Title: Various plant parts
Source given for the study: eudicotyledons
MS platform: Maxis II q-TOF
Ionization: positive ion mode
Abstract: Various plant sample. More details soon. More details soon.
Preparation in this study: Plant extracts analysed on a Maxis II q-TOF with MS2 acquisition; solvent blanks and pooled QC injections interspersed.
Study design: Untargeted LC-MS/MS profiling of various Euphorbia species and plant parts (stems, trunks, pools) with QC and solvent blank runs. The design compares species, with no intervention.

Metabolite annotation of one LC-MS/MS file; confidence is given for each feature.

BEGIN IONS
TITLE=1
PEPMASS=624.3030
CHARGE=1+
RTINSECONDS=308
95.086 135 C7H11+
109.069 141
115.038 229 C5H7O3+
119.086 178 C9H11+
161.097 450 C11H13O+
173.094 148
183.116 155 C14H15+
187.112 154 C13H15O+
197.132 218 C15H17+
199.105 180
207.112 158
211.115 158
225.129 201 C16H17O+
225.165 151 C17H21+
229.158 216 C16H21O+
239.140 189 C17H19O+
253.122 154 C17H17O2+
255.139 142 C17H19O2+
267.172 752 C19H23O+
277.152 205
285.185 394 C19H25O2+
295.167 999 C20H23O2+
313.176 757 C20H25O3+
331.188 275 C20H27O4+
355.189 340 C22H27O4+
373.200 177 C22H29O5+
475.232 993 C26H35O8+ (C5H11NO4 lost)
547.248 619 C29H39O10+ (C2H7NO2 lost)
END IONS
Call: Ion formula C31H46NO12+; adduct and structure open.

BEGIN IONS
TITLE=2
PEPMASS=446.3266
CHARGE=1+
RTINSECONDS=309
205.157 42 C14H21O+
393.285 153
411.286 488 C27H39O3+ (H2O + NH3 lost)
412.294 100
428.284 60
428.310 60
429.298 999 C27H41O4+ (NH3 lost)
430.302 149
446.325 278 precursor
END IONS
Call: Ion C27H44NO4+, likely [M+NH4]+ of C27H40O4; structure open.

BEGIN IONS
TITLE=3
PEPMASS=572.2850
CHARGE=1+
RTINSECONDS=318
105.034 999 C7H5O+
106.038 105
107.088 79
149.098 83 C10H13O+
161.097 326 C11H13O+
171.117 90 C13H15+
175.110 73 C12H15O+
177.090 122 C11H13O2+
187.114 82
211.109 96 C15H15O+
211.149 107 C16H19+
221.135 111
227.142 111 C16H19O+
229.123 69 C15H17O2+
239.141 70 C17H19O+
249.165 153 C19H21+
253.159 70 C18H21O+
263.124 83
267.173 437 C19H23O+
277.158 153 C20H21O+
285.185 164 C19H25O2+
295.169 417 C20H23O2+
313.177 376 C20H25O3+
355.188 164 C22H27O4+
373.198 111 C22H29O5+ (C9H13NO4 lost)
415.208 70 C24H31O6+ (C7H11NO3 lost)
537.244 685 C31H37O8+ (H2O + NH3 lost)
538.248 123
END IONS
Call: Ion C31H42NO9+, likely [M+NH4]+ of C31H38O9; structure open.

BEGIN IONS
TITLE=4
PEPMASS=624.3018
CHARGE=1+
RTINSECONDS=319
149.096 128 C10H13O+
161.095 295 C11H13O+
177.090 130 C11H13O2+
187.111 181 C13H15O+
197.133 126 C15H17+
201.127 152 C14H17O+
211.111 118 C15H15O+
215.142 122 C15H19O+
225.126 219 C16H17O+
225.162 175 C17H21+
227.141 126 C16H19O+
229.122 195 C15H17O2+
229.158 201 C16H21O+
239.142 145 C17H19O+
239.179 136 C18H23+
249.163 148 C19H21+
253.157 161 C18H21O+
257.189 143 C18H25O+
267.173 644 C19H23O+
277.158 186 C20H21O+
285.184 443 C19H25O2+
295.168 785 C20H23O2+
313.178 852 C20H25O3+
331.189 170 C20H27O4+
355.189 174 C22H27O4+
373.199 219 C22H29O5+
547.252 999 C29H39O10+ (C2H7NO2 lost)
548.255 193
END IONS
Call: Ion C31H46NO12+, likely [M+NH4]+ of C31H42O12; structure open.

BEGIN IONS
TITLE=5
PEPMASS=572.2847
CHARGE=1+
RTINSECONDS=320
105.033 999 C7H5O+
149.096 78 C10H13O+
161.095 192 C11H13O+
173.096 88 C12H13O+
177.090 139 C11H13O2+
187.111 114 C13H15O+
201.126 95 C14H17O+
209.132 56 C16H17+
211.109 85
211.146 82 C16H19+
225.126 98 C16H17O+
225.163 66 C17H21+
227.142 54 C16H19O+
239.142 76 C17H19O+
239.179 61 C18H23+
249.162 90 C19H21+
253.155 65 C18H21O+
267.172 333 C19H23O+
277.159 138 C20H21O+
285.184 188 C19H25O2+
295.168 464 C20H23O2+
313.177 331 C20H25O3+
314.180 59
355.190 127 C22H27O4+
373.200 109 C22H29O5+ (C9H13NO4 lost)
415.209 85 C24H31O6+ (C7H11NO3 lost)
537.246 707 C31H37O8+ (H2O + NH3 lost)
538.254 136
END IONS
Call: Ion C31H42NO9+, likely [M+NH4]+ of C31H38O9; structure open.

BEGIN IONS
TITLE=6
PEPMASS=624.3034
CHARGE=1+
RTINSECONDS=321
161.096 236 C11H13O+
187.111 118 C13H15O+
201.126 123 C14H17O+
211.148 106 C16H19+
213.125 101 C15H17O+
215.143 109 C15H19O+
225.127 179 C16H17O+
225.162 144 C17H21+
229.122 116 C15H17O2+
229.158 170 C16H21O+
239.142 151 C17H19O+
239.179 108 C18H23+
249.162 134 C19H21+
253.158 121 C18H21O+
257.189 118 C18H25O+
267.174 560 C19H23O+
277.157 185 C20H21O+
285.183 368 C19H25O2+
295.169 640 C20H23O2+
296.171 108
313.179 741 C20H25O3+
314.181 105
331.190 171 C20H27O4+
355.189 177 C22H27O4+
373.200 201 C22H29O5+
475.231 146 C26H35O8+ (C5H11NO4 lost)
547.254 999 C29H39O10+ (C2H7NO2 lost)
548.257 207
END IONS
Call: Ion C31H46NO12+, likely [M+NH4]+ of C31H42O12; structure open. Class: Prenol lipids.

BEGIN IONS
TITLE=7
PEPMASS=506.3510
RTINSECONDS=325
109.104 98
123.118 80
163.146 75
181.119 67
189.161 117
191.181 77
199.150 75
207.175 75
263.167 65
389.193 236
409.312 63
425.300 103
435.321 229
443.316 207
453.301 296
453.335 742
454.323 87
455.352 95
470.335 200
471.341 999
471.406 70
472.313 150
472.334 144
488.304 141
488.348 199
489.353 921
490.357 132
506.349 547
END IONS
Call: Unassigned.

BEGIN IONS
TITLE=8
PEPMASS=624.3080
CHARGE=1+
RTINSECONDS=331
161.096 134 C11H13O+
173.096 48 C12H13O+
177.091 68 C11H13O2+
187.111 61 C13H15O+
201.127 51 C14H17O+
225.127 71 C16H17O+
225.163 44 C17H21+
229.121 56 C15H17O2+
229.158 58 C16H21O+
239.142 71 C17H19O+
249.163 78 C19H21+
253.158 65 C18H21O+
255.137 50 C17H19O2+
257.189 45 C18H25O+
267.174 281 C19H23O+
277.157 97 C20H21O+
285.184 186 C19H25O2+
295.169 376 C20H23O2+
296.172 48
313.180 444 C20H25O3+
314.183 51
331.190 101 C20H27O4+
355.190 140 C22H27O4+
373.200 163 C22H29O5+
415.211 114 C24H31O6+
475.235 999 C26H35O8+ (C5H11NO4 lost)
476.236 136
547.254 189 C29H39O10+ (C2H7NO2 lost)
END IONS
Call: Ion C31H46NO12+, likely [M+NH4]+ of C31H42O12; structure open.

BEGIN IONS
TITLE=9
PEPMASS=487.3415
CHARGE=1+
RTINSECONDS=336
81.070 43 C6H9+
121.103 99
133.099 43
135.118 47
205.158 64 C14H21O+
209.122 46
219.141 48
233.155 45 C15H21O2+
299.193 53
377.285 42 C27H37O+ (C3H10O4 lost)
417.311 50
423.286 48 C28H39O3+ (C2H8O2 lost)
427.324 43 C28H43O3+ (C2H4O2 lost)
433.307 65 C30H41O2+ (3 H2O lost)
435.323 107
441.333 81 C29H45O3+ (CH2O2 lost)
451.252 65
451.320 278 C30H43O3+ (2 H2O lost)
452.277 54
452.319 103
453.304 303 C29H41O4+ (CH6O lost)
453.330 280
468.314 48
469.331 724 C30H45O4+ (H2O lost)
470.294 94
470.331 203
471.306 448 C29H43O5+ (CH4 lost)
487.338 999 precursor
END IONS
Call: Ion formula C30H47O5+; adduct and structure open.

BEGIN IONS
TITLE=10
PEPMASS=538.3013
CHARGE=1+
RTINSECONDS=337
121.104 54
137.093 58
149.095 46 C10H13O+
173.131 41 C13H17+
187.110 65 C13H15O+
189.125 59 C13H17O+
197.132 46 C15H17+
199.112 44 C14H15O+
215.142 68 C15H19O+
225.125 119 C16H17O+
225.157 40
227.140 49 C16H19O+
229.158 126 C16H21O+
243.135 49
249.161 54 C19H21+
257.190 139 C18H25O+
267.170 159
285.183 226 C19H25O2+
295.168 127 C20H23O2+
313.176 252 C20H25O3+
331.191 67 C20H27O4+
373.198 174 C22H29O5+ (C6H15NO4 lost)
433.219 999 C24H33O7+ (C4H11NO2 lost)
434.224 112
457.362 75
461.253 197 C26H37O7+ (C2H7NO2 lost)
485.320 55
503.328 92
END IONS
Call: Ion C28H44NO9+, likely [M+NH4]+ of C28H40O9; structure open.

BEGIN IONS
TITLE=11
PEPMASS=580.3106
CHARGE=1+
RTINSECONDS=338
161.097 181 C11H13O+
173.131 109 C13H17+
183.115 122 C14H15+
191.107 129 C12H15O2+
197.127 111
213.126 127 C15H17O+
225.127 325 C16H17O+
225.162 111 C17H21+
239.141 195 C17H19O+
239.180 125 C18H23+
243.136 130 C16H19O2+
249.163 216 C19H21+
253.158 149 C18H21O+
255.136 126 C17H19O2+
267.174 999 C19H23O+
268.176 117
277.155 221 C20H21O+
285.185 280 C19H25O2+
295.166 698 C20H23O2+
313.173 518
327.197 216
345.204 109 C21H29O4+
355.189 323 C22H27O4+
373.197 139 C22H29O5+
387.214 239 C23H31O5+ (C7H15NO5 lost)
415.205 145
475.230 286 C26H35O8+ (C4H11NO2 lost)
531.255 428 C29H39O9+ (CH7NO lost)
END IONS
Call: Ion formula C30H46NO10+; adduct and structure open.

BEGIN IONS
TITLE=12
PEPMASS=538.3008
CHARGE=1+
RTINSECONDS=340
135.079 47 C9H11O+
149.096 44 C10H13O+
187.111 45 C13H15O+
201.126 87 C14H17O+
215.140 85 C15H19O+
225.127 91 C16H17O+
227.140 46 C16H19O+
229.121 49 C15H17O2+
229.155 98
243.136 67 C16H19O2+
249.162 44 C19H21+
253.155 42
257.151 55 C17H21O2+
257.188 140 C18H25O+
267.172 225 C19H23O+
285.183 196 C19H25O2+
295.167 148 C20H23O2+
313.178 296 C20H25O3+
331.185 66
373.199 186 C22H29O5+ (C6H15NO4 lost)
433.219 999 C24H33O7+ (C4H11NO2 lost)
434.224 189
461.251 235 C26H37O7+ (C2H7NO2 lost)
503.335 48
END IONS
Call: Ion C28H44NO9+, likely [M+NH4]+ of C28H40O9; structure open.

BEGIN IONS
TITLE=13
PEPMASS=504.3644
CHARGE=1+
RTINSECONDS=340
95.086 66 C7H11+
109.099 59
177.167 51
245.152 49 C16H21O2+
297.187 40
399.292 54
407.331 134 C29H43O+ (CH7NO4 lost)
409.301 48
411.288 51 C27H39O3+ (C3H11NO2 lost)
423.290 40 C28H39O3+ (C2H11NO2 lost)
423.302 42
424.361 68 C29H46NO+ (CH4O4 lost)
427.303 59
433.305 140 C30H41O2+ (H9NO3 lost)
441.332 80 C29H45O3+ (CH5NO2 lost)
451.316 294 C30H43O3+ (2 H2O + NH3 lost)
452.326 69
455.345 75
468.311 126
469.326 999 C30H45O4+ (H2O + NH3 lost)
470.331 205
485.326 65
486.329 124
487.340 941 C30H47O5+ (NH3 lost)
488.309 93
488.342 158
504.365 413 precursor
END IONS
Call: Ion C30H50NO5+, likely [M+NH4]+ of C30H46O5; structure open.

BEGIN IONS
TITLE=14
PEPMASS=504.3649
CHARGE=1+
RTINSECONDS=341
95.084 47 C7H11+
109.101 45 C8H13+
133.087 50
149.133 42
187.150 55 C14H19+
407.336 356
409.291 84 C24H41O5+ (C6H9N lost)
409.297 72
423.320 94 C29H43O2+ (CH7NO3 lost)
424.360 127 C29H46NO+ (CH4O4 lost)
427.283 74 C27H39O4+ (C3H11NO lost)
433.306 99 C30H41O2+ (H9NO3 lost)
441.336 99 C29H45O3+ (CH5NO2 lost)
451.321 439 C30H43O3+ (2 H2O + NH3 lost)
452.327 55
453.334 84
455.343 65
455.355 72
468.319 113
469.327 949 C30H45O4+ (H2O + NH3 lost)
470.332 201
471.350 57
485.330 87
486.331 155
487.340 999 C30H47O5+ (NH3 lost)
487.412 42
488.343 123
504.360 423
END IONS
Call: Ion formula C30H50NO5+; adduct and structure open.

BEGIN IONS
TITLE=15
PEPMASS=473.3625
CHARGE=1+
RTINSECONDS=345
109.100 70 C8H13+
121.102 87
123.081 90 C8H11O+
135.116 64
173.132 68 C13H17+
181.122 333 C11H17O2+
191.179 135
201.163 76 C15H21+
203.181 66
207.137 79 C13H19O2+
247.168 74 C16H23O2+
265.181 93 C16H25O3+
269.225 157 C20H29+
305.245 72 C20H33O2+ (C10H16O2 lost)
313.179 156
333.274 67 C22H37O2+ (C8H12O2 lost)
373.199 194
379.300 172 C27H39O+ (C3H10O3 lost)
397.308 342 C27H41O2+ (C3H8O2 lost)
415.321 231 C27H43O3+ (C3H6O lost)
419.328 88 C30H43O+ (3 H2O lost)
437.340 488 C30H45O2+ (2 H2O lost)
438.341 100
439.318 101 C29H43O3+ (CH6O lost)
455.350 938 C30H47O3+ (H2O lost)
456.349 181
457.328 145 C29H45O4+ (CH4 lost)
473.361 999 precursor
END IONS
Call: Ion formula C30H49O4+; adduct and structure open.

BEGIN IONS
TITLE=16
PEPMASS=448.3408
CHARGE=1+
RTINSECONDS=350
109.099 50 C8H13+
121.102 60
123.119 40
145.103 42
147.118 43 C11H15+
184.074 88 C12H10NO+
195.138 42 C12H19O2+
205.159 76 C14H21O+
207.134 51
371.259 60 C24H35O3+ (C3H11NO lost)
377.285 60 C27H37O+ (H9NO3 lost)
395.292 330 C27H39O2+ (2 H2O + NH3 lost)
396.298 92
412.292 89
413.305 850 C27H41O3+ (H2O + NH3 lost)
414.265 63
414.305 187
415.311 53
429.335 52
430.303 187
431.314 999 C27H43O4+ (NH3 lost)
432.276 41
432.319 188
448.341 321 precursor
END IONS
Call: Ion C27H46NO4+, likely [M+NH4]+ of C27H42O4; structure open.

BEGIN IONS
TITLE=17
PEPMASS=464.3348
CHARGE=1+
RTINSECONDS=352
184.074 728 C12H10NO+
191.178 89
207.140 85
245.151 85 C16H21O2+
315.195 106
383.293 170 C26H39O2+ (CH7NO3 lost)
387.253 100 C24H35O4+ (C3H11NO lost)
387.287 106 C25H39O3+ (C2H7NO2 lost)
393.276 86 C27H37O2+ (H9NO3 lost)
401.303 430 C26H41O3+ (CH5NO2 lost)
402.310 81
411.251 82
411.288 256 C27H39O3+ (2 H2O + NH3 lost)
411.322 344
412.300 99 C23H42NO5+ (C4H4 lost)
428.284 119
428.315 177 C27H42NO3+ (2 H2O lost)
429.299 968 C27H41O4+ (H2O + NH3 lost)
429.332 570
430.303 193
430.337 129
446.327 113 C27H44NO4+ (H2O lost)
447.265 205
447.310 999 C27H43O5+ (NH3 lost)
448.310 112 C26H42NO5+ (CH4 lost)
448.322 162
448.338 153
464.337 252 precursor
END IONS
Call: Level 4: C27H46NO5+.

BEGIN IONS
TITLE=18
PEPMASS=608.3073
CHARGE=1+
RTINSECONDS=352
83.050 347 C5H7O+
147.081 145 C10H11O+
175.074 148 C11H11O2+
187.112 112 C13H15O+
195.119 97 C15H15+
199.111 95 C14H15O+
225.126 100 C16H17O+
227.143 150 C16H19O+
237.161 97 C18H21+
241.122 100 C16H17O2+
247.145 173 C19H19+
253.121 119 C17H17O2+
255.136 107 C17H19O2+
255.173 145 C18H23O+
265.158 419 C19H21O+
267.172 119 C19H23O+
275.137 144
283.168 450 C19H23O2+
293.153 527 C20H21O2+
311.164 803 C20H23O3+
313.179 138 C20H25O3+
329.173 262 C20H25O4+
353.175 105 C22H25O4+
371.186 387 C22H27O5+
431.206 224 C24H31O7+ (C7H15NO4 lost)
491.225 304 C26H35O9+ (C5H11NO2 lost)
531.258 999 C29H39O9+ (C2H7NO2 lost)
532.260 224
END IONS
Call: Ion C31H46NO11+, likely [M+NH4]+ of C31H42O11; structure open.

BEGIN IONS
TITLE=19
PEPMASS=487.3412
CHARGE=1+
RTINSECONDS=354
135.116 50
147.121 55
181.121 56 C11H17O2+
187.147 55 C14H19+
199.148 56 C15H19+
207.136 43 C13H19O2+
207.175 58 C14H23O+
219.140 51 C14H19O2+
271.167 50 C18H23O2+
405.312 54 C29H41O+ (CH6O4 lost)
411.282 70
423.320 60 C29H43O2+ (CH2O2 + H2O lost)
425.318 50
427.319 57 C28H43O3+ (C2H4O2 lost)
433.301 92
434.314 44
435.319 158
439.308 61
441.303 61 C28H41O4+ (C2H6O lost)
451.316 358 C30H43O3+ (2 H2O lost)
452.320 184
453.337 408
468.323 57
469.328 755 C30H45O4+ (H2O lost)
470.329 294
471.310 547 C29H43O5+ (CH4 lost)
471.343 476
487.341 999 precursor
END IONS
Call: Ion formula C30H47O5+; adduct and structure open.

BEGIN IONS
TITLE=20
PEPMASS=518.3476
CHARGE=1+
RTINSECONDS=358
95.085 65 C7H11+
109.103 63 C8H13+
121.103 68
135.117 98
161.129 97
189.165 46
223.129 47
247.174 50
279.159 50 C16H23O4+
341.244 51 C23H33O2+ (C7H15NO4 lost)
381.311 99 C27H41O+ (C3H7NO5 lost)
415.263 46 C29H35O2+ (CH13NO4 lost)
423.282 72
437.302 77 C29H41O3+ (CH7NO3 lost)
441.300 84 C28H41O4+ (C2H7NO2 lost)
447.288 53 C30H39O3+ (H9NO3 lost)
455.316 145 C29H43O4+ (CH5NO2 lost)
465.299 248 C30H41O4+ (2 H2O + NH3 lost)
466.296 47 C29H40NO4+ (CH8O2 lost)
468.318 48
483.317 902
484.316 170
485.313 61
500.300 94
500.336 108 C30H46NO5+ (H2O lost)
501.322 999 C30H45O6+ (NH3 lost)
502.319 196 C29H44NO6+ (CH4 lost)
518.348 539 precursor
END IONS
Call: Ion C30H48NO6+, likely [M+NH4]+ of C30H44O6; structure open.

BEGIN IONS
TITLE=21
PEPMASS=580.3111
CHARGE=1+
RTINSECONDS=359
107.084 126 C8H11+
131.069 141 C6H11O3+
187.109 111 C13H15O+
201.128 115 C14H17O+
211.110 120 C15H15O+
215.145 127 C15H19O+
225.128 305 C16H17O+
225.161 225 C17H21+
239.142 218 C17H19O+
239.176 140
241.158 190 C17H21O+
249.163 160 C19H21+
253.159 189 C18H21O+
267.172 999 C19H23O+
277.160 311 C20H21O+
285.181 286
295.167 851 C20H23O2+
299.199 198 C20H27O2+
311.160 243
313.178 595 C20H25O3+
327.191 324
345.199 130
355.194 159
387.214 190 C23H31O5+ (C7H15NO5 lost)
415.210 153 C24H31O6+ (C6H15NO4 lost)
503.264 123 C28H39O8+ (C2H7NO2 lost)
531.259 600 C29H39O9+ (CH7NO lost)
532.256 161 C28H38NO9+ (C2H8O lost)
END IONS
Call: Ion formula C30H46NO10+; adduct and structure open. Class: Prenol lipids.

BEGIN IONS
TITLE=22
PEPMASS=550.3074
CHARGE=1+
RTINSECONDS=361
187.112 89 C13H15O+
229.159 86 C16H21O+
267.175 97 C19H23O+
285.185 115 C19H25O2+
295.170 99 C20H23O2+
313.181 206 C20H25O3+
331.190 70 C20H27O4+
373.202 168 C22H29O5+ (C7H15NO4 lost)
433.226 999
434.227 195
473.255 109 C27H37O7+ (C2H7NO2 lost)
END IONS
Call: Ion formula C29H44NO9+; adduct and structure open.
